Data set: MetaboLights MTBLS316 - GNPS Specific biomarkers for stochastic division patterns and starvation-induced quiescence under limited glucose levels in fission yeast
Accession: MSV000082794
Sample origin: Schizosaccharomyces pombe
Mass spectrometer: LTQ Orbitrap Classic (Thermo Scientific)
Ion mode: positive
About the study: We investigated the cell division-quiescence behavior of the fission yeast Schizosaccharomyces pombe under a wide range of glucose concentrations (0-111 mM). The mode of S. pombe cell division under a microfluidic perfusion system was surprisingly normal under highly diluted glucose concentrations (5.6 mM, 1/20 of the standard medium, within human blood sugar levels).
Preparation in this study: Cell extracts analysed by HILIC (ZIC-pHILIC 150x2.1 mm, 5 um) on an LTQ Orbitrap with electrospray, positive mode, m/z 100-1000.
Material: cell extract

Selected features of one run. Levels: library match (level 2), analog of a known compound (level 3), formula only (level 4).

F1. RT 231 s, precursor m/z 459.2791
strong (>30%): 133.0855 [C6H13O3+] 177.1116 [C8H17O4+] 221.1374 [C10H21O5+] 265.1644 [C12H25O6+ loss of C8H18O5] 371.2266 [C16H35O9+ loss of C4H8O2] 415.2518 [C18H39O10+ loss of C2H4O]
medium (5-30%): 126.8989 178.9830 197.0257 239.1490 [C10H23O6+] 283.1746 [C12H27O7+ loss of C8H16O4] 309.1905 [C14H29O7+ loss of C6H14O4] 327.1995 [C14H31O8+ loss of C6H12O3] 353.2164 [C16H33O8+ loss of C4H10O3] 386.4602
Call: Tentative: decaethylene glycol (C20H42O11, [M+H]+), OCCOCCOCCOCCOCCOCCOCCOCCOCCOCCO, or a close isomer. Belongs to Organic oxygen compounds / Organooxygen compounds.

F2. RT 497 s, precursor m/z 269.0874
strong (>30%): 137.0453 [C5H5N4O+ loss of C5H8O4]
medium (5-30%): 109.9995 197.0297 [C6H5N4O4+ loss of C4H8O]
weak (<5%): 63.9545 128.1178 189.8019 229.2556
Call: C10H13N4O5+; most likely C10H12N4O5 as [M+H]+. No structure assigned. Confidence 0.93.
Structure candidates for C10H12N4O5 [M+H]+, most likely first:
- Inosine, O=c1nc[nH]c2c1ncn2C1OC(CO)C(O)C1O: 30%
- Allopurinol riboside, OCC1OC(n2ncc3c(O)ncnc32)C(O)C1O: 8%
- something else: 62%

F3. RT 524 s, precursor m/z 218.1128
strong (>30%): 156.0650 [C7H10NO3+ loss of CH6N2O] 173.0916 [C7H13N2O3+ loss of CH3NO] 184.0601
medium (5-30%): 109.9999 183.0763 [C8H11N2O3+ loss of H2O + NH3] 197.0351
weak (<5%): 69.9245 75.0291 89.0038 89.0703 [C3H9N2O+ loss of C5H7NO3] 161.9028 172.1060 191.0286
Call: C8H16N3O4+; most likely C8H15N3O4 as [M+H]+. No structure assigned. Class: Carboxylic acids and derivatives. Confidence 0.99.
Structure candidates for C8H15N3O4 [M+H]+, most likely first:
- Alanyl-l-glutamine, CC(N)C(=O)NC(CCC(N)=O)C(=O)O: 6%
- CC(NC(CCC(N)=O)C(=O)O)C(N)=O: 5%
- something else: 89%

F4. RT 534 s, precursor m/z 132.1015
strong (>30%): 86.0957 [C5H12N+ loss of CH2O2]
medium (5-30%): 65.0560 87.8993 94.0389 110.0007
Call: C6H14NO2+; most likely C6H13NO2 as [M+H]+. No structure assigned. Class: Carboxylic acids and derivatives. Confidence 0.98.
Structure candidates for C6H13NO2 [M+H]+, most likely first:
- Isoleucine, CCC(C)C(N)C(=O)O: 27%
- Leucine, CC(C)CC(N)C(=O)O: 5%
- something else: 68%

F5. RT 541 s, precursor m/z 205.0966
strong (>30%): 146.0596 [C9H8NO+ loss of C2H5NO]
medium (5-30%): 79.9931 110.0002 144.0799 [C10H10N+ loss of CH3NO2] 164.8384 197.0316
weak (<5%): 71.0170 102.0476
Call: C11H13N2O2+; most likely C11H12N2O2 as [M+H]+. No structure assigned. Confidence 0.95.
Structure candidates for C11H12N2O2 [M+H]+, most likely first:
- Tryptophan, NC(Cc1c[nH]c2ccccc12)C(=O)O: 31%
- something else: 69%

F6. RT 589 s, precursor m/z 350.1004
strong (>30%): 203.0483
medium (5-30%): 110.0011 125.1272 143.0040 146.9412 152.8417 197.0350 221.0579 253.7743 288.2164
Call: Unassigned.

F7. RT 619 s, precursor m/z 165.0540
strong (>30%): 119.0486 [C8H7O+ loss of CH2O2] 123.0436 [C7H7O2+ loss of C2H2O]
medium (5-30%): 65.9711 110.0017 142.9673
weak (<5%): 68.0755 75.0850 82.0726 129.9501 133.8478
Call: Composition C9H9O3+; not identified further. Confidence 0.98.

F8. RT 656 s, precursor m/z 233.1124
strong (>30%): 104.0700 [C4H10NO2+ loss of C5H7NO3] 170.0805 [C8H12NO3+ loss of CH5NO2]
medium (5-30%): 58.0644 [C3H8N+ loss of C6H9NO5] 110.0015 130.0491 [C5H8NO3+ loss of C4H9NO2] 132.1255 141.1649 197.0416
weak (<5%): 111.9834
Call: C9H17N2O5+; most likely C9H16N2O5 as [M+H]+. No structure assigned. Class: Carboxylic acids and derivatives. Confidence 0.99.
Structure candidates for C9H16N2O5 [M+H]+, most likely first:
- gamma-Glutamyl-2-aminobutyric acid, CCC(NC(=O)CCC(N)C(=O)O)C(=O)O: 12%
- something else: 88%

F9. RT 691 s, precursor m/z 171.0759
strong (>30%): 130.0495 [C5H8NO3+ loss of C2H3N]
medium (5-30%): 84.0438 [C4H6NO+ loss of C3H5NO2] 110.0023 143.0812 [C6H11N2O2+ loss of CO] 171.0751 [C7H11N2O3+ (precursor)]
weak (<5%): 72.0406
Call: Composition C7H11N2O3+; not identified further. Confidence 0.99.

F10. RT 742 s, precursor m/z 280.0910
strong (>30%): 221.0179 [C5H11NaO6P+ loss of C3H9N]
medium (5-30%): 79.0985 104.1064 [C5H14NO+ loss of C3H6NaO5P] 110.0025 122.8387 147.1247 191.1435 197.0340 243.7477
weak (<5%): 87.9400 103.1304 114.1082 124.0551 126.0793 152.0203 157.0383 176.1007 230.9261
Call: Glycero-3-phosphocholine, C[N+](C)(C)CCOP(=O)([O-])OCC(O)CO or a close isomer (C8H20NO6P, [M+Na]+). Class: Glycerophospholipids. Confidence 1.00.
Structure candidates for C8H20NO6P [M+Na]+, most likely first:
- Glycero-3-phosphocholine, C[N+](C)(C)CCOP(=O)([O-])OCC(O)CO: 33%
- beta-glycerylphosphocholine, C[N+](C)(C)CCOP(=O)([O-])OC(CO)CO: 8%
- something else: 59%

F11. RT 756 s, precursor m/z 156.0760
strong (>30%): 110.0708 [C5H8N3+ loss of CH2O2]
medium (5-30%): 55.9513 59.0463 103.9404 110.0027 141.1251 156.0758 [C6H10N3O2+ (precursor)]
weak (<5%): 52.9357
Call: C6H10N3O2+; most likely C6H9N3O2 as [M+H]+. No structure assigned. Confidence 0.98.
Structure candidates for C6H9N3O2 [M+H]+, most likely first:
- histidine, NC(Cc1c[nH]cn1)C(=O)O: 49%
- Cc1ncc(N)n1CC(=O)O (in silico): 5%
- 3-(1-Pyrazolyl)-alanine, NC(Cn1cccn1)C(=O)O: 3%
- something else: 43%

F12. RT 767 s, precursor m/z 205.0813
strong (>30%): 130.0494 [C5H8NO3+ loss of C2H5NO2]
medium (5-30%): 76.0384 [C2H6NO2+ loss of C5H7NO3] 110.0031 142.0494 [C6H8NO3+ loss of CH5NO2] 197.0422
weak (<5%): 65.0555 96.0281 100.9976 [C2HN2O3+ loss of C5H12O2] 112.0782 166.1577
Call: C7H13N2O5+; most likely C7H12N2O5 as [M+H]+. No structure assigned. Class: Carboxylic acids and derivatives. Confidence 0.99.
Structure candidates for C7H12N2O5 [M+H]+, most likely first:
- Glutamylglycine, NC(CCC(=O)NCC(=O)O)C(=O)O: 11%
- something else: 89%

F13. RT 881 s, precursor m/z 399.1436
strong (>30%): 250.0932 [C10H12N5O3+ loss of C5H11NO2S] 298.0962 [C11H16N5O3S+ loss of C4H7NO2]
medium (5-30%): 110.0040 116.8774 197.0400
weak (<5%): 131.1729 211.9335 226.0151 [C9H8NO4S+ loss of C6H15N5O] 248.7511 282.9940
Call: Composition C15H23N6O5S+; not identified further. Class: 5'-deoxyribonucleosides. Confidence 1.00.
